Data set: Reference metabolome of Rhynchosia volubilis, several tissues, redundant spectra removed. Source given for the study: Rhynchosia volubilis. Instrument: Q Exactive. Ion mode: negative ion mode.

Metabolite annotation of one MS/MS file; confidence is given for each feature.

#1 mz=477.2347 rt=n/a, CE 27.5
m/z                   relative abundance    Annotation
59.014                100.0                 C2H3O2-
71.014                4.2                   C3H3O2-
85.030                2.6
101.025               3.0
113.025               2.2
-> The ion is C22H37O11-. Confidence 0.97.

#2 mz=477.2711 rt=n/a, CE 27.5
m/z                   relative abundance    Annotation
59.014                100.0                 C2H3O2-
71.014                28.2                  C3H3O2-
73.030                6.8                   C3H5O2-
83.014                4.1                   C4H3O2-
85.030                11.8                  C4H5O2-
89.025                17.2                  C3H5O3-
99.009                3.5                   C4H3O3-
101.025               26.5                  C4H5O3-
113.025               13.1                  C5H5O3-
119.035               7.9
161.046               21.2                  C6H9O5-
179.057               6.1
417.250               34.9                  C21H37O8- loss of C2H4O2
418.253               3.5
-> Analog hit: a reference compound | CC(O)C=CC1C(C)C(OC2OC(CO)C(O)C(O)C2O)C(O)CC1(C)C | [M+CH3COO]- | delta +28.0313 | +C2H4. Ion C23H41O10-, neutral C21H38O8. Treat the relationship as a lead only.

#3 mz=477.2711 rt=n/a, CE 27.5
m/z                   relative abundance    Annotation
59.014                100.0                 C2H3O2-
71.014                33.8                  C3H3O2-
73.030                8.1                   C3H5O2-
83.014                4.0                   C4H3O2-
85.030                14.9                  C4H5O2-
89.025                19.4                  C3H5O3-
99.009                5.1                   C4H3O3-
101.025               26.0                  C4H5O3-
113.025               19.2                  C5H5O3-
119.035               9.0
143.035               4.1                   C6H7O4-
161.046               22.2                  C6H9O5-
179.056               7.5
417.250               45.1                  C21H37O8- loss of C2H4O2
-> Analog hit: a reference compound | CC(O)C=CC1C(C)C(OC2OC(CO)C(O)C(O)C2O)C(O)CC1(C)C | [M+CH3COO]- | delta +28.0313 | +C2H4. So [M+CH3COO]- of C21H38O8. Treat the relationship as a lead only.

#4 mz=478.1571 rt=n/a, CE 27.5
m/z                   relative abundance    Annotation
59.014                17.6                  C2H3O2-
61.988                100.0
71.014                8.4                   C3H3O2-
73.030                6.6                   C3H5O2-
75.009                2.6
85.030                2.0
101.025               5.4                   C4H5O3-
113.025               2.1
167.108               9.9                   C10H15O2-
191.108               4.0                   C12H15O2-
209.118               2.1
-> Precursor ion composition C19H28NO13-; no structure assigned.

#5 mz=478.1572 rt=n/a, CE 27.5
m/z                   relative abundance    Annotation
59.014                9.4                   C2H3O2-
61.988                100.0
71.014                7.1                   C3H3O2-
75.009                3.4
85.030                4.4                   C4H5O2-
89.024                4.7                   C3H5O3-
101.025               5.8                   C4H5O3-
113.025               3.1
125.025               8.9                   C6H5O3-
151.004               3.0
152.012               4.4
289.072               8.4
317.068               8.0                   C16H13O7-
347.171               6.0                   C16H27O8-
-> Precursor ion composition C19H28NO13-; no structure assigned.

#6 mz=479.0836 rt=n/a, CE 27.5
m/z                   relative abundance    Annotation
59.014                11.4                  C2H3O2-
71.014                17.6                  C3H3O2-
87.009                34.6                  C3H3O3-
115.004               50.0                  C4H3O4-
125.025               54.2                  C6H5O3-
135.030               6.6                   C4H7O5-
137.025               7.6                   C7H5O3-
165.019               9.0                   C8H5O4-
175.025               100.0                 C6H7O6-
177.019               35.6                  C9H5O4-
202.999               9.5
217.014               8.8
305.066               13.3
343.045               13.1
-> Ion C21H19O13-, likely [M-H]- of C21H20O13; structure open. Confidence 0.95.

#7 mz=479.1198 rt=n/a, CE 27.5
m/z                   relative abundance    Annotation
125.025               30.1                  C6H5O3-
137.025               10.3                  C7H5O3-
153.019               8.1                   C7H5O4-
165.019               16.7                  C8H5O4-
166.027               28.7                  C8H6O4-•
167.035               43.3                  C8H7O4-
194.022               11.5                  C9H6O5-•
289.073               10.0                  C15H13O6-
331.083               34.3                  C17H15O7-
359.078               100.0                 C18H15O8-
360.081               8.4
361.092               9.2
389.089               35.2                  C19H17O9- loss of C3H6O3
479.120               35.4                  precursor
-> Ion C22H23O12-, likely [M-H]- of C22H24O12; structure open. Class: Flavonoids. Confidence 1.00.

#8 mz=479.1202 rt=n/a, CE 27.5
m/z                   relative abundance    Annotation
59.014                9.7                   C2H3O2-
124.017               9.2
125.025               36.8                  C6H5O3-
151.004               22.6
152.012               15.8                  C7H4O4-•
153.019               9.2                   C7H5O4-
178.999               25.3
230.059               13.4                  C13H10O4-•
289.072               100.0                 C15H13O6-
313.072               25.2                  C17H13O6-
317.067               41.7                  C16H13O7-
331.083               13.0                  C17H15O7-
451.125               20.5                  C21H23O11- loss of CO
479.121               13.2                  precursor
-> Ion C22H23O12-, likely [M-H]- of C22H24O12; structure open. Class: Flavonoids. Confidence 0.99.

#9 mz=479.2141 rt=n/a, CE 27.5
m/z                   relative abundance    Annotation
59.014                100.0                 C2H3O2-
61.988                25.4
71.014                60.9                  C3H3O2-
73.030                11.0                  C3H5O2-
75.009                19.7                  C2H3O3-
85.030                15.5                  C4H5O2-
89.025                58.7                  C3H5O3-
101.024               33.9                  C4H5O3-
113.025               18.4                  C5H5O3-
131.035               14.5                  C5H7O4-
149.046               41.4                  C5H9O5-
179.057               7.8                   C6H11O6-
317.115               10.7
419.236               23.6
-> The ion is C21H35O12-. Confidence 1.00.

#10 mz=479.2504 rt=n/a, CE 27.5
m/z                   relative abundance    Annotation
59.014                57.1                  C2H3O2-
61.988                2.4
71.014                14.3                  C3H3O2-
73.030                4.6                   C3H5O2-
75.009                6.5                   C2H3O3-
83.014                3.1
85.030                11.3                  C4H5O2-
89.024                5.6                   C3H5O3-
101.025               11.7                  C4H5O3-
113.025               4.7                   C5H5O3-
151.004               2.1
157.123               3.2
419.229               100.0                 C20H35O9- loss of C2H4O2
420.233               11.6
-> The ion is C22H39O11-. Confidence 0.97.

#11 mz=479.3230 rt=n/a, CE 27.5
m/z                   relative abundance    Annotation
55.019                4.1                   C3H3O-
59.014                21.0                  C2H3O2-
71.014                36.6                  C3H3O2-
73.030                16.8                  C3H5O2-
83.014                7.9                   C4H3O2-
85.030                22.4                  C4H5O2-
89.025                5.0                   C3H5O3-
99.009                5.4                   C4H3O3-
101.025               28.8                  C4H5O3-
111.009               4.1                   C5H3O3-
113.025               14.5                  C5H5O3-
161.046               9.1                   C6H9O5-
317.270               9.8                   C18H37O4-
479.323               100.0                 precursor
-> The ion is C24H47O9-. Confidence 1.00.

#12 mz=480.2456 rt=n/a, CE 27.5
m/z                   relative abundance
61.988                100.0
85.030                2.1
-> The ion is best explained as C21H38NO11-.

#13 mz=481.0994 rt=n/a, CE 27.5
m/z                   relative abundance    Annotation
96.960                19.5
96.970                19.6
109.030               19.0                  C6H5O2-
125.025               51.1                  C6H5O3-
137.025               34.4                  C7H5O3-
149.025               22.9                  C8H5O3-
165.019               18.8                  C8H5O4-
167.035               75.9                  C8H7O4-
193.014               61.9                  C9H5O5-
223.025               26.9                  C10H7O6-
225.041               26.4                  C10H9O6-
251.020               38.1                  C11H7O7-
361.057               100.0                 C17H13O9-
391.067               23.1                  C18H15O10- loss of C3H6O3
-> Ion C21H21O13-, likely [M-H]- of C21H22O13; structure open. Confidence 0.99.

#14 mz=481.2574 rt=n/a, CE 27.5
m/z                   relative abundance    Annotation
78.959                38.9                  O3P-
96.970                2.7
152.996               58.6                  C3H6O5P-
171.006               15.3                  C3H8O6P-
227.033               3.8
245.043               100.0                 C6H14O8P-
246.046               2.5
253.218               58.7                  C16H29O2-
254.220               3.9
481.258               32.8                  precursor
-> [M-H]- of LPG 16:1, C22H43O9P (rule-based lipid annotation).

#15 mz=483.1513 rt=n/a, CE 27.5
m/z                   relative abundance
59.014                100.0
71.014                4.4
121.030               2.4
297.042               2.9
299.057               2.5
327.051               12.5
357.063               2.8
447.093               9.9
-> Unassigned.

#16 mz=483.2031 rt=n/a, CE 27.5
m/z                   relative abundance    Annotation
65.003                73.4                  C4HO-
119.050               48.2                  C8H7O-
133.066               87.6                  C9H9O-
137.061               27.5                  C8H9O2-
177.056               89.3                  C10H9O3-
229.124               19.6                  C15H17O2-
261.150               100.0                 C16H21O3-
262.152               7.4
273.114               16.6                  C16H17O4-
305.140               34.5                  C17H21O5-
327.050               30.6
357.062               11.1                  C18H13O8-
447.093               22.3
483.204               39.7                  precursor
-> Tentative composition C27H31O8-. Confidence 0.86.

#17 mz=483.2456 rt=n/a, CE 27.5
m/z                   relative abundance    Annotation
57.034                8.8                   C3H5O-
59.014                43.9                  C2H3O2-
71.014                58.4                  C3H3O2-
73.030                23.2                  C3H5O2-
85.030                25.8                  C4H5O2-
89.025                11.9                  C3H5O3-
101.024               49.3                  C4H5O3-
113.025               24.4                  C5H5O3-
159.030               7.0                   C6H7O5-
161.046               20.3                  C6H9O5-
291.182               100.0                 C14H27O6-
327.051               22.1
423.224               85.1                  C19H35O10- loss of C2H4O2
447.093               18.7
-> The ion is C21H39O12-. Class: Fatty Acyls. Confidence 0.99.

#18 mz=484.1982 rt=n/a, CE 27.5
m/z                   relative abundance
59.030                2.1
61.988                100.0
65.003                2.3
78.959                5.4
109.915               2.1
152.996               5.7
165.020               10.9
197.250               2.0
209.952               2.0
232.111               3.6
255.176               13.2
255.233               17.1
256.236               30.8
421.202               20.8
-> Not annotated.

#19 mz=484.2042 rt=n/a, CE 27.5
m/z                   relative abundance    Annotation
59.014                3.1
61.988                100.0
71.014                3.1
85.030                5.0                   C4H5O2-
-> Precursor ion composition C19H34NO13-; no structure assigned.

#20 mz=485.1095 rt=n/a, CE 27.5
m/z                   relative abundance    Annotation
57.035                16.8                  C3H5O-
59.014                15.2                  C2H3O2-
71.014                27.5                  C3H3O2-
72.993                13.5                  C2HO3-
85.030                100.0                 C4H5O2-
111.009               13.1                  C5H3O3-
119.050               57.2                  C8H7O-
129.020               56.2                  C5H5O4-
147.030               19.6                  C5H7O5-
147.045               16.4                  C9H7O2-
163.040               94.2                  C9H7O3-
191.020               35.7                  C6H7O7-
277.072               37.0                  C14H13O6-
327.052               11.7                  C17H11O7-
-> Ion C24H21O11-, likely [M-H]- of C24H22O11; structure open. Confidence 1.00.

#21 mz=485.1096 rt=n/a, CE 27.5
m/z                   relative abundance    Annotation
57.035                13.4                  C3H5O-
59.014                15.3                  C2H3O2-
71.014                12.2                  C3H3O2-
85.030                100.0                 C4H5O2-
119.050               8.8                   C8H7O-
129.020               14.9                  C5H5O4-
147.030               11.7                  C5H7O5-
147.045               6.4                   C9H7O2-
163.040               10.7                  C9H7O3-
191.020               68.7                  C6H7O7-
277.072               8.9                   C14H13O6-
327.051               9.3                   C17H11O7-
339.072               6.9                   C15H15O9-
447.095               6.3                   C21H19O11- loss of C3H2
-> Ion C24H21O11-, likely [M-H]- of C24H22O11; structure open. Confidence 1.00.

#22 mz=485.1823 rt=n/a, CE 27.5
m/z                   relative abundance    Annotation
119.050               100.0                 C8H7O-
120.054               3.0
157.066               2.2
159.082               6.4                   C11H11O-
186.033               2.0
201.056               2.6
203.072               24.9                  C12H11O3-
221.082               17.5                  C12H13O4-
323.129               97.8                  C20H19O4-
324.133               9.5
327.052               2.9
327.124               14.4
447.094               2.1
485.186               3.4                   precursor
-> Level 3: related to the [M-H]- ion of Liquiritin, O=C1CC(c2ccc(OC3OC(CO)C(O)C(O)C3O)cc2)Oc2cc(O)ccc21, with +C5H8 (+68.0626 Da). Likely C26H30O9, observed as [M-H]-. The formula is firmer than the structure.

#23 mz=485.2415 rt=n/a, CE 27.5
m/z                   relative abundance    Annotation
59.014                76.1                  C2H3O2-
71.014                100.0                 C3H3O2-
73.030                36.4                  C3H5O2-
83.014                15.4                  C4H3O2-
85.030                51.3                  C4H5O2-
89.025                21.3                  C3H5O3-
99.009                19.4                  C4H3O3-
101.025               72.4                  C4H5O3-
113.025               38.6                  C5H5O3-
159.030               9.5                   C6H7O5-
161.046               50.7                  C6H9O5-
353.197               99.1                  C19H29O6-
354.201               7.5
485.240               86.2                  precursor
-> The ion is C24H37O10-. Confidence 0.94.

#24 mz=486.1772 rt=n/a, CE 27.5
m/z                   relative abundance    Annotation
59.014                13.9                  C2H3O2-
61.988                100.0
107.014               6.4
119.051               9.8                   C8H7O-
135.045               26.9                  C8H7O2-
151.004               22.4
157.051               6.3                   C7H9O4-
271.059               6.1
271.171               6.8                   C18H23O2-
341.138               6.3
365.140               7.1                   C22H21O5-
397.247               6.4
407.187               8.0
423.182               59.0
-> Precursor ion composition C25H28NO9-; no structure assigned.

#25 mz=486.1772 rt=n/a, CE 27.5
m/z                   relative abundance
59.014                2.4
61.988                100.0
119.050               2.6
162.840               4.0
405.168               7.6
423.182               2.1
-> No annotation.

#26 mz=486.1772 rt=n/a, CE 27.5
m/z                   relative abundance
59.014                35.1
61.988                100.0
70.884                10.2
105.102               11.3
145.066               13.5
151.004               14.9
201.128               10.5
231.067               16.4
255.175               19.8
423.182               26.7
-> No annotation.

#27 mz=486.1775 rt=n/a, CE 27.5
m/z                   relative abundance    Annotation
59.014                5.4                   C2H3O2-
61.988                100.0
65.003                7.1                   C4HO-
83.014                3.9
107.014               10.7
119.050               4.6                   C8H7O-
132.058               8.8
151.004               33.6
164.048               5.4
213.129               7.4                   C15H17O-
271.171               8.8                   C18H23O2-
423.182               75.0
423.240               3.8
424.185               9.6
-> Level 4: C25H28NO9-.

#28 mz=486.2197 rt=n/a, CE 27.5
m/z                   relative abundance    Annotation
59.014                4.6                   C2H3O2-
61.988                100.0
85.030                9.0                   C4H5O2-
191.020               5.6                   C6H7O7-
192.024               2.0
-> Level 4: C19H36NO13-.

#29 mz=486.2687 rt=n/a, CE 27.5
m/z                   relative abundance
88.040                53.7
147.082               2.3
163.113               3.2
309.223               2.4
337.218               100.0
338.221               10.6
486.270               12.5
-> No annotation.

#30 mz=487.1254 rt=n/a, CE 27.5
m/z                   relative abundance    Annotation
59.014                65.6                  C2H3O2-
237.056               3.8                   C15H9O3-
253.051               5.8                   C15H9O4-
281.046               12.5                  C16H9O5-
282.054               57.8                  C16H10O5-•
283.059               7.6
297.077               17.3                  C17H13O5-
310.048               11.2                  C17H10O6-•
325.072               78.2                  C18H13O6-
326.075               5.2
337.071               3.8
427.104               28.3                  C22H19O9- loss of C2H4O2
428.108               4.0
487.125               100.0                 precursor
-> The ion is C24H23O11-. Confidence 1.00.
